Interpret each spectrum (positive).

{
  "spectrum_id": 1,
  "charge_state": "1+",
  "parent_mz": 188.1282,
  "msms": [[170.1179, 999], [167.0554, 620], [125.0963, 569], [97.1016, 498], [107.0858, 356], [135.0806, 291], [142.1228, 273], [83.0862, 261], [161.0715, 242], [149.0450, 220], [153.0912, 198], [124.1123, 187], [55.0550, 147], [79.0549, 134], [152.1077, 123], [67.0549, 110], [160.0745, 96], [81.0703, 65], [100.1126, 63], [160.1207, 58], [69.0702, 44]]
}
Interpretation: Composition C9H18NO3+; not identified further. Retention time: 200 s.
Assigned peaks: 170.1179 C9H16NO2+ (H2O lost); 153.0912 C9H13O2+ (H2O + NH3 lost); 152.1077 C9H14NO+ (2 H2O lost); 142.1228 C8H16NO+ (CH2O2 lost); 135.0806 C9H11O+ (2 H2O + NH3 lost); 125.0963 C8H13O+ (CH5NO2 lost); 124.1123 C8H14N+ (CH2O2 + H2O lost); 107.0858 C8H11+ (CH7NO3 lost); 100.1126 C6H14N+ (C3H4O3 lost); 97.1016 C7H13+ (C2H5NO3 lost); 83.0862 C6H11+; 81.0703 C6H9+; 79.0549 C6H7+; 69.0702 C5H9+; 67.0549 C5H7+; 55.0550 C4H7+
Chance of each structure for C9H17NO3 [M+H]+: 0.15 9-amino-9-oxononanoic acid, NC(=O)CCCCCCCC(=O)O; 0.85 other

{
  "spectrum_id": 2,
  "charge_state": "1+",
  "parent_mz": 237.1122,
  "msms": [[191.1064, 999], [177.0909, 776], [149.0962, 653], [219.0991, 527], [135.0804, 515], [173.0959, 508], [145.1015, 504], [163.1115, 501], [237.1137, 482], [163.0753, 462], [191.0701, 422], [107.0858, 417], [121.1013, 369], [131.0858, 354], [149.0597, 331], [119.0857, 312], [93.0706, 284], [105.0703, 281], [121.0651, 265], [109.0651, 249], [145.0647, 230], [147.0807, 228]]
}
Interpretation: Composition C13H17O4+; not identified further. Retention time: 209 s.
Assigned peaks: 237.1137 C13H17O4+ (precursor); 191.1064 C12H15O2+ (CH2O2 lost); 191.0701 C11H11O3+ (C2H6O lost); 177.0909 C11H13O2+ (C2H4O2 lost); 173.0959 C12H13O+ (CH2O2 + H2O lost); 163.1115 C11H15O+ (C2H2O3 lost); 163.0753 C10H11O2+ (C3H6O2 lost); 149.0962 C10H13O+ (C3H4O3 lost); 149.0597 C9H9O2+ (C4H8O2 lost); 147.0807 C10H11O+ (C3H6O3 lost); 145.1015 C11H13+ (C2H4O4 lost); 145.0647 C10H9O+ (C3H8O3 lost); 135.0804 C9H11O+; 131.0858 C10H11+; 121.1013 C9H13+; 121.0651 C8H9O+; 119.0857 C9H11+; 109.0651 C7H9O+; 107.0858 C8H11+; 105.0703 C8H9+; 93.0706 C7H9+

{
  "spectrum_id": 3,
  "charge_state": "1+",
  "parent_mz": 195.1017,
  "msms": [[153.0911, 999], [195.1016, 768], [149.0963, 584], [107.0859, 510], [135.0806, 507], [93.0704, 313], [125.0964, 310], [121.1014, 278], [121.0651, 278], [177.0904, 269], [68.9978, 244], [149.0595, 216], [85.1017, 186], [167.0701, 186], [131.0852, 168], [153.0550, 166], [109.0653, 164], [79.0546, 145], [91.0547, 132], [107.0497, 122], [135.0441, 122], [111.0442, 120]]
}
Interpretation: Composition C11H15O3+; not identified further. Retention time: 198 s.
Assigned peaks: 195.1016 C11H15O3+ (precursor); 167.0701 C9H11O3+ (C2H4 lost); 153.0911 C9H13O2+ (C2H2O lost); 153.0550 C8H9O3+ (C3H6 lost); 149.0963 C10H13O+ (CH2O2 lost); 149.0595 C9H9O2+ (C2H6O lost); 135.0806 C9H11O+ (C2H4O2 lost); 135.0441 C8H7O2+ (C3H8O lost); 131.0852 C10H11+ (CH2O2 + H2O lost); 125.0964 C8H13O+ (C3H2O2 lost); 121.1014 C9H13+ (C2H2O3 lost); 121.0651 C8H9O+ (C3H6O2 lost); 111.0442 C6H7O2+ (C5H8O lost); 109.0653 C7H9O+ (C4H6O2 lost); 107.0859 C8H11+ (C3H4O3 lost); 107.0497 C7H7O+ (C4H8O2 lost); 93.0704 C7H9+; 91.0547 C7H7+; 79.0546 C6H7+; 68.9978 C3HO2+

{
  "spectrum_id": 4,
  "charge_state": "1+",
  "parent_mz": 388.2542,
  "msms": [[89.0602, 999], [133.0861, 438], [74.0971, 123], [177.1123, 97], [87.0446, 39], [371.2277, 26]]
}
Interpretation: [M+NH4]+ of C16H34O9: Octaethylene glycol, OCCOCCOCCOCCOCCOCCOCCOCCO. Class: Organooxygen compounds. Retention time: 166 s.
Assigned peaks: 177.1123 C8H17O4+; 133.0861 C6H13O3+; 89.0602 C4H9O2+
Chance of each structure for C16H34O9 [M+NH4]+: 0.91 Octaethylene glycol, OCCOCCOCCOCCOCCOCCOCCOCCO; 0.09 other

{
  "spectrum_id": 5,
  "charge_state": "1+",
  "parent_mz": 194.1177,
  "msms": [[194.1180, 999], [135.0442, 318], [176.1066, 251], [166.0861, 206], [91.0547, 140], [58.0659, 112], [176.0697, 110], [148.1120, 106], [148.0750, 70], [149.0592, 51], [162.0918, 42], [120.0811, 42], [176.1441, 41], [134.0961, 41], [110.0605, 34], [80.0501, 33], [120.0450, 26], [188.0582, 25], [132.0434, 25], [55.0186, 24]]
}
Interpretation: Composition C11H16NO2+; not identified further. May be an in-source fragment. Retention time: 91 s.
Assigned peaks: 194.1180 C11H16NO2+ (precursor); 176.1066 C11H14NO+ (H2O lost); 166.0861 C9H12NO2+ (C2H4 lost); 162.0918 C10H12NO+ (CH4O lost); 149.0592 C9H9O2+ (C2H7N lost); 148.1120 C10H14N+ (CH2O2 lost); 135.0442 C8H7O2+ (C3H9N lost); 134.0961 C9H12N+ (C2H4O2 lost); 120.0811 C8H10N+ (C3H6O2 lost); 120.0450 C7H6NO+ (C4H10O lost); 110.0605 C6H8NO+ (C5H8O lost); 91.0547 C7H7+; 80.0501 C5H6N+; 58.0659 C3H8N+; 55.0186 C3H3O+

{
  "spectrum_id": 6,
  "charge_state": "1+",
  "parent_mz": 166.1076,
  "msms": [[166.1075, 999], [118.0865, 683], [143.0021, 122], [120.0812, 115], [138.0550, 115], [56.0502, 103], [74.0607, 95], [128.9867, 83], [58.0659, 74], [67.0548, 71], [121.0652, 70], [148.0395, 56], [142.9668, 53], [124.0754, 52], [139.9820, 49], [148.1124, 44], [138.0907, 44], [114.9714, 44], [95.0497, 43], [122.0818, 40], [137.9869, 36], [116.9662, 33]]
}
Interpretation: Composition C6H16NO4+; not identified further. Retention time: 58 s.
Assigned peaks: 166.1075 C6H16NO4+ (precursor); 122.0818 C4H12NO3+ (C2H4O lost); 118.0865 C5H12NO2+ (CH4O2 lost); 95.0497 C6H7O+ (H9NO3 lost); 74.0607 C3H8NO+ (C3H8O3 lost); 67.0548 C5H7+ (CH9NO4 lost); 58.0659 C3H8N+; 56.0502 C3H6N+
Chance of each structure for C6H15NO4 [M+H]+: 0.45 2-hydroxy-N,N-bis(2-hydroxyethyl)ethanamine oxide, [O-][N+](CCO)(CCO)CCO; 0.55 other

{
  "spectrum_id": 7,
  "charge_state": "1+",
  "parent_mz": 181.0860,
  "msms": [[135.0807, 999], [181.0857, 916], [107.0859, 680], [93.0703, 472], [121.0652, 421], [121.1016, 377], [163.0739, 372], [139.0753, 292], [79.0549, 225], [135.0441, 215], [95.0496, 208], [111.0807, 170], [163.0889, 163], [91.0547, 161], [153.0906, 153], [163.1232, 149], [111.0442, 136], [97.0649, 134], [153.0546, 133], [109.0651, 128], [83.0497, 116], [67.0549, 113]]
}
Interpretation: Composition C10H13O3+; not identified further. Retention time: 163 s.
Assigned peaks: 181.0857 C10H13O3+ (precursor); 153.0906 C9H13O2+ (CO lost); 153.0546 C8H9O3+ (C2H4 lost); 139.0753 C8H11O2+ (C2H2O lost); 135.0807 C9H11O+ (CH2O2 lost); 135.0441 C8H7O2+ (C2H6O lost); 121.0652 C8H9O+ (C2H4O2 lost); 111.0807 C7H11O+ (C3H2O2 lost); 111.0442 C6H7O2+ (C4H6O lost); 109.0651 C7H9O+ (C3H4O2 lost); 107.0859 C8H11+ (C2H2O3 lost); 97.0649 C6H9O+ (C4H4O2 lost); 95.0496 C6H7O+ (C4H6O2 lost); 93.0703 C7H9+ (C3H4O3 lost); 91.0547 C7H7+ (C3H6O3 lost); 83.0497 C5H7O+ (C5H6O2 lost); 79.0549 C6H7+; 67.0549 C5H7+

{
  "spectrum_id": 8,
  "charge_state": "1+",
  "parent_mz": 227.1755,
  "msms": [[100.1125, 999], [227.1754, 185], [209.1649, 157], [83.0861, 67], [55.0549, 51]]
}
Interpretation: Composition C12H23N2O2+; not identified further. Retention time: 131 s.
Assigned peaks: 227.1754 C12H23N2O2+ (precursor); 209.1649 C12H21N2O+ (H2O lost); 100.1125 C6H14N+; 83.0861 C6H11+; 55.0549 C4H7+

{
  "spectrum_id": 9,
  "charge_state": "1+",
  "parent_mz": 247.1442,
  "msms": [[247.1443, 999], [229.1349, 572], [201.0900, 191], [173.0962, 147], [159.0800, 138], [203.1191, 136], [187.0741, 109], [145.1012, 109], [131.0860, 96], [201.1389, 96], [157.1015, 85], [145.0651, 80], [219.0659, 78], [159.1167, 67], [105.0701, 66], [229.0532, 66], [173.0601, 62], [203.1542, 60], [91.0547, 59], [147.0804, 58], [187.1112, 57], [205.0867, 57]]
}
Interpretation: Composition C14H19N2O2+; not identified further. Retention time: 152 s.
Assigned peaks: 247.1443 C14H19N2O2+ (precursor); 229.1349 C14H17N2O+ (H2O lost); 203.1542 C13H19N2+ (CO2 lost); 203.1191 C12H15N2O+ (C2H4O lost); 201.1389 C13H17N2+ (CH2O2 lost); 173.0962 C12H13O+ (C2H6N2O lost); 173.0601 C11H9O2+ (C3H10N2 lost); 159.1167 C12H15+ (C2H4N2O2 lost); 159.0800 C11H11O+ (C3H8N2O lost); 157.1015 C12H13+ (C2H6N2O2 lost); 147.0804 C10H11O+; 145.1012 C11H13+; 145.0651 C10H9O+; 131.0860 C10H11+; 105.0701 C8H9+; 91.0547 C7H7+

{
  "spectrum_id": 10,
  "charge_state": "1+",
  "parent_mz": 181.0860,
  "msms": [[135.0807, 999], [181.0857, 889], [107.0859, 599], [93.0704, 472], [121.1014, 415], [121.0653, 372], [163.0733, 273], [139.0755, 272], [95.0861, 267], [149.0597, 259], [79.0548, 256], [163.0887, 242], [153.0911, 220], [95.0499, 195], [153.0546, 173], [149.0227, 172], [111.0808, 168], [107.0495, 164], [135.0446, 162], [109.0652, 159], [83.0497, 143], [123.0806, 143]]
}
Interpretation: Composition C10H13O3+; not identified further. Retention time: 184 s.
Assigned peaks: 181.0857 C10H13O3+ (precursor); 153.0911 C9H13O2+ (CO lost); 153.0546 C8H9O3+ (C2H4 lost); 149.0597 C9H9O2+ (CH4O lost); 139.0755 C8H11O2+ (C2H2O lost); 135.0807 C9H11O+ (CH2O2 lost); 135.0446 C8H7O2+ (C2H6O lost); 123.0806 C8H11O+ (C2H2O2 lost); 121.0653 C8H9O+ (C2H4O2 lost); 111.0808 C7H11O+ (C3H2O2 lost); 109.0652 C7H9O+ (C3H4O2 lost); 107.0859 C8H11+ (C2H2O3 lost); 107.0495 C7H7O+ (C3H6O2 lost); 95.0861 C7H11+ (C3H2O3 lost); 95.0499 C6H7O+ (C4H6O2 lost); 93.0704 C7H9+ (C3H4O3 lost); 83.0497 C5H7O+ (C5H6O2 lost); 79.0548 C6H7+

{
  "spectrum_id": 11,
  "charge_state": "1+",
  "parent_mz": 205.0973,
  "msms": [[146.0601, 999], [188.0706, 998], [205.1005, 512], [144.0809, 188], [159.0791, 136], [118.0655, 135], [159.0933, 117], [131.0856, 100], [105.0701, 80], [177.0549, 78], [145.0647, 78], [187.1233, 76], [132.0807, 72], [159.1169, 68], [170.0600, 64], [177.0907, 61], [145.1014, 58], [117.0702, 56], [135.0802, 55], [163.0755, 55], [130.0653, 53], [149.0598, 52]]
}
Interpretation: [M+H]+ of C11H12N2O2. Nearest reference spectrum Tryptophan, NC(Cc1c[nH]c2ccccc12)C(=O)O; the fit is partial, so an isomer is as likely. The spectrum does not separate it from O=C(O)CNCc1c[nH]c2ccccc12. Class: Organoheterocyclic compounds > Indoles and derivatives. Retention time: 108 s.
Assigned peaks: 188.0706 C11H10NO2+ (NH3 lost); 170.0600 C11H8NO+ (H2O + NH3 lost); 146.0601 C9H8NO+ (C2H5NO lost); 144.0809 C10H10N+ (CH3NO2 lost); 132.0807 C9H10N+ (C2H3NO2 lost); 130.0653 C9H8N+ (C2H5NO2 lost); 118.0655 C8H8N+ (C3H5NO2 lost)

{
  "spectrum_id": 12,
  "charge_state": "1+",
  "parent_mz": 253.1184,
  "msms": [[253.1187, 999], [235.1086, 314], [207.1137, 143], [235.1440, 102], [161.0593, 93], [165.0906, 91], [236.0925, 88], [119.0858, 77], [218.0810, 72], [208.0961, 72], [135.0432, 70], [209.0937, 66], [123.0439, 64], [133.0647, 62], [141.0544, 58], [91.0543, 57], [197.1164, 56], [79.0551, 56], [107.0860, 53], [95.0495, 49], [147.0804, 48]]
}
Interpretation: Composition C12H17N2O4+; not identified further. Retention time: 74 s.
Assigned peaks: 253.1187 C12H17N2O4+ (precursor); 236.0925 C12H14NO4+ (NH3 lost); 235.1086 C12H15N2O3+ (H2O lost); 218.0810 C12H12NO3+ (H2O + NH3 lost); 207.1137 C11H15N2O2+ (CH2O2 lost); 165.0906 C10H13O2+ (C2H4N2O2 lost); 161.0593 C10H9O2+ (C2H8N2O2 lost); 147.0804 C10H11O+; 141.0544 C7H9O3+; 133.0647 C9H9O+; 123.0439 C7H7O2+; 119.0858 C9H11+; 107.0860 C8H11+; 95.0495 C6H7O+; 91.0543 C7H7+; 79.0551 C6H7+
Chance of each structure for C12H16N2O4 [M+H]+: 0.26 3-[4-(2,5-dioxopyrrolidin-3-yl)butyl]pyrrolidine-2,5-dione, O=C1CC(CCCCC2CC(=O)NC2=O)C(=O)N1; 0.16 CN1C(=O)NC(=O)C(C)(C2=CC(O)CCC2)C1=O; 0.08 4-[2-(2,6-dioxopiperidin-4-yl)ethyl]piperidine-2,6-dione, O=C1CC(CCC2CC(=O)NC(=O)C2)CC(=O)N1; 0.05 3-[2-(2,6-dioxopiperidin-3-yl)ethyl]piperidine-2,6-dione, O=C1CCC(CCC2CCC(=O)NC2=O)C(=O)N1; 0.04 CCC1(C2=CC(O)CCC2)C(=O)NC(=O)NC1=O; 0.41 other

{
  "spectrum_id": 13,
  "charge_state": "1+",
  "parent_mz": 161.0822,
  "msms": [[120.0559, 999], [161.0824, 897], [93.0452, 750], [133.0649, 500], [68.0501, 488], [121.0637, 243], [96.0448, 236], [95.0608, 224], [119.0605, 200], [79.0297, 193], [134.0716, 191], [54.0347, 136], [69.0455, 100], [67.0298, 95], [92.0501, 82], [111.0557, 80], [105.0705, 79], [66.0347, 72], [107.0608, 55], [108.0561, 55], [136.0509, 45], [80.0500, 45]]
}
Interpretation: Composition C8H9N4+; not identified further. Retention time: 10 s.
Assigned peaks: 161.0824 C8H9N4+ (precursor); 134.0716 C7H8N3+ (HCN lost); 121.0637 C6H7N3+•; 120.0559 C6H6N3+ (C2H3N lost); 119.0605 C7H7N2+ (CH2N2 lost); 108.0561 C5H6N3+ (C3H3N lost); 107.0608 C6H7N2+ (C2H2N2 lost); 95.0608 C5H7N2+ (C3H2N2 lost); 93.0452 C5H5N2+ (C3H4N2 lost); 92.0501 C6H6N+ (C2H3N3 lost); 80.0500 C5H6N+ (C3H3N3 lost); 79.0297 C4H3N2+ (C4H6N2 lost); 69.0455 C3H5N2+ (C5H4N2 lost); 68.0501 C4H6N+ (C4H3N3 lost); 67.0298 C3H3N2+ (C5H6N2 lost); 66.0347 C4H4N+ (C4H5N3 lost); 54.0347 C3H4N+

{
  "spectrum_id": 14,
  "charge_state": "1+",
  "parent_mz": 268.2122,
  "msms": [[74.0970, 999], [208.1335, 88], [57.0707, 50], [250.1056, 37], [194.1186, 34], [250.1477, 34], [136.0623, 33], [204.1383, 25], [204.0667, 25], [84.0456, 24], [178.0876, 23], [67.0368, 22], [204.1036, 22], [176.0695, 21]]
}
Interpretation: Unknown. Retention time: 56 s.

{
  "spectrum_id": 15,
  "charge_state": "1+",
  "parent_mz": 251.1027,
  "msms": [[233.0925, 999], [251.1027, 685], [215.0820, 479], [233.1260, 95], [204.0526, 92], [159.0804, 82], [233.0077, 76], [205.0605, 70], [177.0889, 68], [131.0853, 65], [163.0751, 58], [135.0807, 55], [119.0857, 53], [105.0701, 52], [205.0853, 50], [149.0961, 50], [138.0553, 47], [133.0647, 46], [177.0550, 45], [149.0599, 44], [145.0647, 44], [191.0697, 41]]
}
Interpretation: Composition C12H15N2O4+; not identified further. Retention time: 121 s.
Assigned peaks: 251.1027 C12H15N2O4+ (precursor); 233.0925 C12H13N2O3+ (H2O lost); 215.0820 C12H11N2O2+ (2 H2O lost); 205.0605 C10H9N2O3+ (C2H6O lost); 177.0550 C10H9O3+ (C2H6N2O lost); 163.0751 C10H11O2+ (C2H4N2O2 lost); 159.0804 C11H11O+ (CH4N2O3 lost); 149.0961 C10H13O+; 149.0599 C9H9O2+; 145.0647 C10H9O+; 138.0553 C7H8NO2+; 135.0807 C9H11O+; 133.0647 C9H9O+; 131.0853 C10H11+; 119.0857 C9H11+; 105.0701 C8H9+

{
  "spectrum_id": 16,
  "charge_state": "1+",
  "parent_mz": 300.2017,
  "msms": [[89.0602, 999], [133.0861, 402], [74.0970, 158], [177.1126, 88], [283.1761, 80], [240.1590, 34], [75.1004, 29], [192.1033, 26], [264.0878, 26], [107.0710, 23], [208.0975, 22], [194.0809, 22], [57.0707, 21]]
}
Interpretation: [M+NH4]+ of C12H26O7: Hexaethylene glycol, OCCOCCOCCOCCOCCOCCO. Class: Organooxygen compounds. Retention time: 125 s.
Assigned peaks: 283.1761 C12H27O7+ (NH3 lost); 133.0861 C6H13O3+; 89.0602 C4H9O2+
Chance of each structure for C12H26O7 [M+NH4]+: 0.91 Hexaethylene glycol, OCCOCCOCCOCCOCCOCCO; 0.09 other

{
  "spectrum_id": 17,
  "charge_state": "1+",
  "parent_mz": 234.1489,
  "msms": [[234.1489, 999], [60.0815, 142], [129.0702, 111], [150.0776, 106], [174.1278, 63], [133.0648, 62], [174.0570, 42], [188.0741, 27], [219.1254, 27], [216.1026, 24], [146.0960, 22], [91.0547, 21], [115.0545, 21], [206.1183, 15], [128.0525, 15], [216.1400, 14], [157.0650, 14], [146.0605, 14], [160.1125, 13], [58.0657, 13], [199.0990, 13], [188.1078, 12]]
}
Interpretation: Composition C14H20NO2+; not identified further. Retention time: 111 s.
Assigned peaks: 234.1489 C14H20NO2+ (precursor); 219.1254 C13H17NO2+•; 206.1183 C12H16NO2+ (C2H4 lost); 188.1078 C12H14NO+ (C2H6O lost); 174.1278 C12H16N+ (C2H4O2 lost); 160.1125 C11H14N+ (C3H6O2 lost); 157.0650 C11H9O+ (C3H11NO lost); 146.0960 C10H12N+ (C4H8O2 lost); 146.0605 C9H8NO+ (C5H12O lost); 133.0648 C9H9O+; 129.0702 C10H9+; 115.0545 C9H7+; 91.0547 C7H7+; 60.0815 C3H10N+; 58.0657 C3H8N+

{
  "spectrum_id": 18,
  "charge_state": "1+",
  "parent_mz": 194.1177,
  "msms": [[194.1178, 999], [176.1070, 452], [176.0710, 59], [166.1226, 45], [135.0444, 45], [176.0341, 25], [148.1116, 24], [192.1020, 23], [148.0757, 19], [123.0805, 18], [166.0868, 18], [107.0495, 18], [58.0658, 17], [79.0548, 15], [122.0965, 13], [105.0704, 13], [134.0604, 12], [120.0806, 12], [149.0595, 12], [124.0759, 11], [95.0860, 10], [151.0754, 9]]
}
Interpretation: Composition C11H16NO2+; not identified further. Retention time: 139 s.
Assigned peaks: 194.1178 C11H16NO2+ (precursor); 176.1070 C11H14NO+ (H2O lost); 166.1226 C10H16NO+ (CO lost); 166.0868 C9H12NO2+ (C2H4 lost); 148.1116 C10H14N+ (CH2O2 lost); 148.0757 C9H10NO+ (C2H6O lost); 135.0444 C8H7O2+ (C3H9N lost); 123.0805 C8H11O+ (C3H5NO lost); 107.0495 C7H7O+ (C4H9NO lost)

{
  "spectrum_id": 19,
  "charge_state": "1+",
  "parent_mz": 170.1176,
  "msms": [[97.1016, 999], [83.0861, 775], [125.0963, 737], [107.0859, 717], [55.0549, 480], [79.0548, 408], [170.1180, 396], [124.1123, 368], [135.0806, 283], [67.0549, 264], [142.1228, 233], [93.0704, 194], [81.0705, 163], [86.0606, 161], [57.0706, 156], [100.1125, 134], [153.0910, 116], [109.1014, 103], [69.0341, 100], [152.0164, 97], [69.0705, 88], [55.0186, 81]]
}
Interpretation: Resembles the [M+H-H2O]+ spectrum of Azelaic acid (O=C(O)CCCCCCCC(=O)O, m/z 171.1016); the precursor differs by +HN -O. That gives C9H16NO2+. The formula is firmer than the structure. Retention time: 198 s.
Assigned peaks: 170.1180 C9H16NO2+ (precursor); 135.0806 C9H11O+ (H2O + NH3 lost); 125.0963 C8H13O+ (CH3NO lost); 124.1123 C8H14N+ (CH2O2 lost); 107.0859 C8H11+ (CH5NO2 lost); 100.1125 C6H14N+ (C3H2O2 lost); 97.1016 C7H13+ (C2H3NO2 lost); 93.0704 C7H9+ (C2H7NO2 lost); 86.0606 C4H8NO+ (C5H8O lost); 83.0861 C6H11+ (C3H5NO2 lost); 81.0705 C6H9+ (C3H7NO2 lost); 79.0548 C6H7+ (C3H9NO2 lost); 69.0705 C5H9+; 69.0341 C4H5O+; 67.0549 C5H7+; 55.0549 C4H7+; 55.0186 C3H3O+

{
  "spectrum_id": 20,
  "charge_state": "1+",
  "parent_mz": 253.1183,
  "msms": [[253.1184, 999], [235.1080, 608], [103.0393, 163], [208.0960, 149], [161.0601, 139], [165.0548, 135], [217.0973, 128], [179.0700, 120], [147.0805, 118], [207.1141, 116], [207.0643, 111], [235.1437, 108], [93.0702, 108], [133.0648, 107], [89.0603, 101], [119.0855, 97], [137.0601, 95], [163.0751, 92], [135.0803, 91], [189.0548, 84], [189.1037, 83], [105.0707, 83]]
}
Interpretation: Composition C12H17N2O4+; not identified further. Retention time: 102 s.
Assigned peaks: 253.1184 C12H17N2O4+ (precursor); 235.1080 C12H15N2O3+ (H2O lost); 217.0973 C12H13N2O2+ (2 H2O lost); 207.1141 C11H15N2O2+ (CH2O2 lost); 189.1037 C11H13N2O+ (CH2O2 + H2O lost); 189.0548 C11H9O3+ (CH8N2O lost); 179.0700 C10H11O3+ (C2H6N2O lost); 165.0548 C9H9O3+ (C3H8N2O lost); 163.0751 C10H11O2+ (C2H6N2O2 lost); 161.0601 C10H9O2+ (C2H8N2O2 lost); 147.0805 C10H11O+; 137.0601 C8H9O2+; 135.0803 C9H11O+; 133.0648 C9H9O+; 119.0855 C9H11+; 105.0707 C8H9+; 103.0393 C4H7O3+; 93.0702 C7H9+; 89.0603 C4H9O2+
Chance of each structure for C12H16N2O4 [M+H]+: 0.06 3-ethyl-2,5-pyrazinedipropanoic acid, CCc1nc(CCC(=O)O)cnc1CCC(=O)O; 0.04 H-Beta-Ala-Tyr-OH, NCCC(=O)NC(Cc1ccc(O)cc1)C(=O)O; 0.90 other

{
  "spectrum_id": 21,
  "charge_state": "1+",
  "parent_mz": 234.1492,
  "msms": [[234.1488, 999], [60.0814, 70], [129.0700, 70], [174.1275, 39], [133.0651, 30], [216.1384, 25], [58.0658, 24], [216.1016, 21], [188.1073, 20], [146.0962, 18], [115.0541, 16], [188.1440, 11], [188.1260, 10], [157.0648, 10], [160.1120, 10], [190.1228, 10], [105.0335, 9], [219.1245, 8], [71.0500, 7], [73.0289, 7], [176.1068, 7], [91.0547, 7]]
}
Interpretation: Composition C14H20NO2+; not identified further. Retention time: 40 s.
Assigned peaks: 234.1488 C14H20NO2+ (precursor); 216.1384 C14H18NO+ (H2O lost); 190.1228 C12H16NO+ (C2H4O lost); 188.1440 C13H18N+ (CH2O2 lost); 188.1073 C12H14NO+ (C2H6O lost); 176.1068 C11H14NO+ (C3H6O lost); 174.1275 C12H16N+ (C2H4O2 lost); 160.1120 C11H14N+ (C3H6O2 lost); 157.0648 C11H9O+ (C3H11NO lost); 146.0962 C10H12N+ (C4H8O2 lost); 133.0651 C9H9O+; 129.0700 C10H9+; 115.0541 C9H7+; 105.0335 C7H5O+; 91.0547 C7H7+; 73.0289 C3H5O2+; 71.0500 C4H7O+; 60.0814 C3H10N+; 58.0658 C3H8N+

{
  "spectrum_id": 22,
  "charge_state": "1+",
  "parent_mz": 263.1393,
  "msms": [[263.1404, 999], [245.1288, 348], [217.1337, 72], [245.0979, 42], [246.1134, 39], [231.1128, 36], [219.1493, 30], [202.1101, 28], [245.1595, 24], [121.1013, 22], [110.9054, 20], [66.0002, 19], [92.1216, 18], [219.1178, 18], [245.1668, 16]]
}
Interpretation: Composition C14H19N2O3+; not identified further. Retention time: 42 s.
Assigned peaks: 263.1404 C14H19N2O3+ (precursor); 246.1134 C14H16NO3+ (NH3 lost); 245.1288 C14H17N2O2+ (H2O lost); 231.1128 C13H15N2O2+ (CH4O lost); 219.1493 C13H19N2O+ (CO2 lost); 217.1337 C13H17N2O+ (CH2O2 lost); 121.1013 C9H13+

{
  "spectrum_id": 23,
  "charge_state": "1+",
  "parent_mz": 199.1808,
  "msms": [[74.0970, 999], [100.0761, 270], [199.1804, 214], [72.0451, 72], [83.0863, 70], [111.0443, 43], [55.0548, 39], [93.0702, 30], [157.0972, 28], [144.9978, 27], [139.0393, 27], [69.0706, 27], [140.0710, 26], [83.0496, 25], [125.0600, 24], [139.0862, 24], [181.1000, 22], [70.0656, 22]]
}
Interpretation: Ion C11H23N2O+, likely [M+H]+ of C11H22N2O; structure open. Retention time: 49 s.
Assigned peaks: 199.1804 C11H23N2O+ (precursor); 100.0761 C5H10NO+ (C6H13N lost); 83.0863 C6H11+; 74.0970 C4H12N+; 72.0451 C3H6NO+
Chance of each structure for C11H22N2O [M+H]+: 0.20 3-cyclohexyl-1,1-diethylurea, CCN(CC)C(=O)NC1CCCCC1; 0.80 other

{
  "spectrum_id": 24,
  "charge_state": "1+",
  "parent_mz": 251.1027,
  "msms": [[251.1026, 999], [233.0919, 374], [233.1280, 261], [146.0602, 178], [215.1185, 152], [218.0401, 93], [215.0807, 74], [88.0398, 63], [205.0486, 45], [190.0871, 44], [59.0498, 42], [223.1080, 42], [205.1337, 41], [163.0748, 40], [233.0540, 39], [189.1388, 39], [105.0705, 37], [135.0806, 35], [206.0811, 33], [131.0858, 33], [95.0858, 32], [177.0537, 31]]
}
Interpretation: Composition C12H15N2O4+; not identified further. Retention time: 87 s.
Assigned peaks: 251.1026 C12H15N2O4+ (precursor); 233.0919 C12H13N2O3+ (H2O lost); 223.1080 C11H15N2O3+ (CO lost); 206.0811 C11H12NO3+ (CH3NO lost); 190.0871 C11H12NO2+ (CH3NO2 lost); 163.0748 C10H11O2+ (C2H4N2O2 lost); 146.0602 C9H8NO+; 135.0806 C9H11O+; 131.0858 C10H11+; 105.0705 C8H9+; 95.0858 C7H11+; 88.0398 C3H6NO2+; 59.0498 C3H7O+

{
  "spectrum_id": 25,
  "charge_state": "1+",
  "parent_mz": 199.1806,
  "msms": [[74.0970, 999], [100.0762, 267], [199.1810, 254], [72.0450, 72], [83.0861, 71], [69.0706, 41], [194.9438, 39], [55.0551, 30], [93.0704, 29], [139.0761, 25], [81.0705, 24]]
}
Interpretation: Ion C11H23N2O+, likely [M+H]+ of C11H22N2O; structure open. Class: Organic carbonic acids and derivatives. Retention time: 27 s.
Assigned peaks: 199.1810 C11H23N2O+ (precursor); 100.0762 C5H10NO+ (C6H13N lost); 83.0861 C6H11+; 74.0970 C4H12N+; 72.0450 C3H6NO+; 69.0706 C5H9+
Chance of each structure for C11H22N2O [M+H]+: 0.20 3-cyclohexyl-1,1-diethylurea, CCN(CC)C(=O)NC1CCCCC1; 0.80 other

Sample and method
Source given for the study: environmental samples
Acquired on: Q Exactive HF
Preparation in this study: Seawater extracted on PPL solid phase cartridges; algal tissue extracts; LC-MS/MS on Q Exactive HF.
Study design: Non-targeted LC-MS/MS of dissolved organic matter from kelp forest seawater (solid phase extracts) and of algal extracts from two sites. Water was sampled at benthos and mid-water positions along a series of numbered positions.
Setting: kelp forest site 2
Water position: Benthos
Extract: PPL solid phase extraction
Material: seawater dissolved organic matter
Study: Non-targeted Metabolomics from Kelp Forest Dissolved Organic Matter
